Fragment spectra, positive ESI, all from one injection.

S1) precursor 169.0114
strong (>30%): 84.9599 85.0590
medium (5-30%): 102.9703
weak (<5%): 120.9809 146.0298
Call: Unassigned. It comes off at 17 s.

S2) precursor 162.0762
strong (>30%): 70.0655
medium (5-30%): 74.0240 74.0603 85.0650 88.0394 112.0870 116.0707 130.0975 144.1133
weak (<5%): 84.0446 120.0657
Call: Peaks explained: 116.0707 C5H10NO2+, 88.0394 C3H6NO2+, 85.0650 C5H9O+, 74.0603 C3H8NO+, 74.0240 C2H4NO2+, 70.0655 C4H8N+. Likely formula C6H11NO4 ([M+H]+, ion C6H12NO4+). It comes off at 20 s.

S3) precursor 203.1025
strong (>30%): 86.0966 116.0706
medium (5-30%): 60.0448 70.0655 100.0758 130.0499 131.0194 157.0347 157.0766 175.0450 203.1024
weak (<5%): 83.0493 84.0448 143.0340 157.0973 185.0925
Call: Assigned ions: 130.0499 C5H8NO3+, 116.0706 C5H10NO2+, 100.0758 C5H10NO+, 86.0966 C5H12N+, 70.0655 C4H8N+, 60.0448 C2H6NO+. Likely formula C8H14N2O4 ([M+H]+, ion C8H15N2O4+). It comes off at 20 s.
Chance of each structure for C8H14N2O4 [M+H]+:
  48% Ser-Pro, NC(CO)C(=O)N1CCCC1C(=O)O
  3% NC(CC(=O)O)C(=O)N1CCCC1O
  49% something else

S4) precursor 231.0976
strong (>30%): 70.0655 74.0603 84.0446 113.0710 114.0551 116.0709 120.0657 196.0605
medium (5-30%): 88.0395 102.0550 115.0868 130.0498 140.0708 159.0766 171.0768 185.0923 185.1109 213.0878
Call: Fragments: 120.0657 C4H10NO3+, 114.0551 C5H8NO2+. The ion is C9H15N2O5+. It comes off at 21 s.

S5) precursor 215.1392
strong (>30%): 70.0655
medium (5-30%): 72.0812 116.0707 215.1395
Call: H-Pro-Val-OH, C10H18N2O3, [M+H]+, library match (level 2). SMILES CC(C)C(NC(=O)C1CCCN1)C(=O)O A positional isomer or stereoisomer could give the same spectrum. It comes off at 22 s.

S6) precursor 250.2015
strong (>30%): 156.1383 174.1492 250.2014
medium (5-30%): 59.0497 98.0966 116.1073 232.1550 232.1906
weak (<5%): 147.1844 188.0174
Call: Peaks explained: 174.1492 C9H20NO2+, 156.1383 C9H18NO+, 98.0966 C6H12N+. Likely formula C12H27NO4 ([M+H]+, ion C12H28NO4+). It comes off at 24 s.

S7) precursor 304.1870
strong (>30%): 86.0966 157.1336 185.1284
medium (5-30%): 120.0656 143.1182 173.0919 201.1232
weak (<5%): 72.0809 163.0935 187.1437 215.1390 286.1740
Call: Peaks explained: 185.1284 C9H17N2O2+, 173.0919 C7H13N2O3+, 157.1336 C8H17N2O+, 143.1182 C7H15N2O+, 120.0656 C4H10NO3+, 86.0966 C5H12N+. Likely formula C13H25N3O5 ([M+H]+, ion C13H26N3O5+). It comes off at 29 s.

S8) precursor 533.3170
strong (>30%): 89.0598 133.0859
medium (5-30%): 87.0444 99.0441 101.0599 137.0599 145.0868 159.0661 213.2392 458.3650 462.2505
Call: Main product ions: 145.0868 C7H13O3+, 133.0859 C6H13O3+, 89.0598 C4H9O2+, 87.0444 C4H7O2+. Likely formula C23H48O13 ([M+H]+, ion C23H49O13+). It comes off at 152 s.

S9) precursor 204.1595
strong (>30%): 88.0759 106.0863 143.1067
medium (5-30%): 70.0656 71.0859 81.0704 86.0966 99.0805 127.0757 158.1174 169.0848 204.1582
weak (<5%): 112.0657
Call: The ion is C10H22NO3+. Class: Fatty Acyls. It comes off at 152 s.

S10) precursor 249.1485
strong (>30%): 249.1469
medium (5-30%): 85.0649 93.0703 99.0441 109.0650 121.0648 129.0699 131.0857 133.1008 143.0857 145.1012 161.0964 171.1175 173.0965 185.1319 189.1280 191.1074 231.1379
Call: Not annotated. It comes off at 190 s.

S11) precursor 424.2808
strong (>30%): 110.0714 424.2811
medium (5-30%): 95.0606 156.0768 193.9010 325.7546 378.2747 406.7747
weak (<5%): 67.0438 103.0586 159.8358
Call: Likely formula C22H37N3O5 ([M+H]+, ion C22H38N3O5+). It comes off at 209 s.
Chance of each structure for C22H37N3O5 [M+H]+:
  8% O=C(O)CCCCCCCCCCCCCCC(=O)NC(Cc1cnc[nH]1)C(=O)O (in silico)
  6% CCCCCCC(=O)OCCCCCCCCC(=O)NC(Cc1cnc[nH]1)C(=O)O (in silico)
  86% something else

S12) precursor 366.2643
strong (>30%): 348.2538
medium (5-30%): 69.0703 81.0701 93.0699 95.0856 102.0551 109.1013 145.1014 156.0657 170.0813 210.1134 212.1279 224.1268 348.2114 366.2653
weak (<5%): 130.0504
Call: Peaks explained: 348.2538 C21H34NO3+, 81.0701 C6H9+, 69.0703 C5H9+. Likely formula C21H35NO4 ([M+H]+, ion C21H36NO4+). It comes off at 268 s.

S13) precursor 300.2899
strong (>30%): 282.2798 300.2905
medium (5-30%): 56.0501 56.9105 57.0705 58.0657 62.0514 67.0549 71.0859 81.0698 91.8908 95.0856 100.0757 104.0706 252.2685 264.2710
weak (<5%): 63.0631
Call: Losses: H2O (water) to 282.2798. [M+H]+ of C18H37NO2. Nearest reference: SPB 18:1;O2; the fit is partial. The places of the oxygens and of any double bond are not determined. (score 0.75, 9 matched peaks). It comes off at 304 s.

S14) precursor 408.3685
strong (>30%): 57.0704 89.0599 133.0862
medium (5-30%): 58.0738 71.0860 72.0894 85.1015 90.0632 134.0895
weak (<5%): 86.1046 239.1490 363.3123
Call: Likely formula C22H46O5 ([M+NH4]+, ion C22H50NO5+). It comes off at 310 s.
Chance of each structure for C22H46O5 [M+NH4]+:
  56% 2-[2-[2-(2-tetradecoxyethoxy)ethoxy]ethoxy]ethanol, CCCCCCCCCCCCCCOCCOCCOCCOCCO
  44% something else

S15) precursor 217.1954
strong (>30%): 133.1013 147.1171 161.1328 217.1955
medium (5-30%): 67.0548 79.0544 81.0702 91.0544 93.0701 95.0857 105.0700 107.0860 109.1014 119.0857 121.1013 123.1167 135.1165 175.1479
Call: The ion is C16H25+. It comes off at 313 s.

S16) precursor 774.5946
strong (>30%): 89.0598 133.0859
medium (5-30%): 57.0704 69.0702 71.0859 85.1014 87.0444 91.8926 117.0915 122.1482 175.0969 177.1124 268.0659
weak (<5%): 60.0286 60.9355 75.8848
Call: Likely formula C39H80O13 ([M+NH4]+, ion C39H84NO13+). It comes off at 398 s.
Chance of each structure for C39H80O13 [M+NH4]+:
  49% CCCCCCCCCCCCCCCOCCOCCOCCOCCOCCOCCOCCOCCOCCOCCOCCOCCO
  51% something else

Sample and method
Source: Homo sapiens
Acquired on: Q Exactive
Study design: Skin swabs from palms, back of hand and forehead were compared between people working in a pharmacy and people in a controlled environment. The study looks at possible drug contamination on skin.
This injection: material: skin swab
Data set: Pharm vs Control Skin study
MassIVE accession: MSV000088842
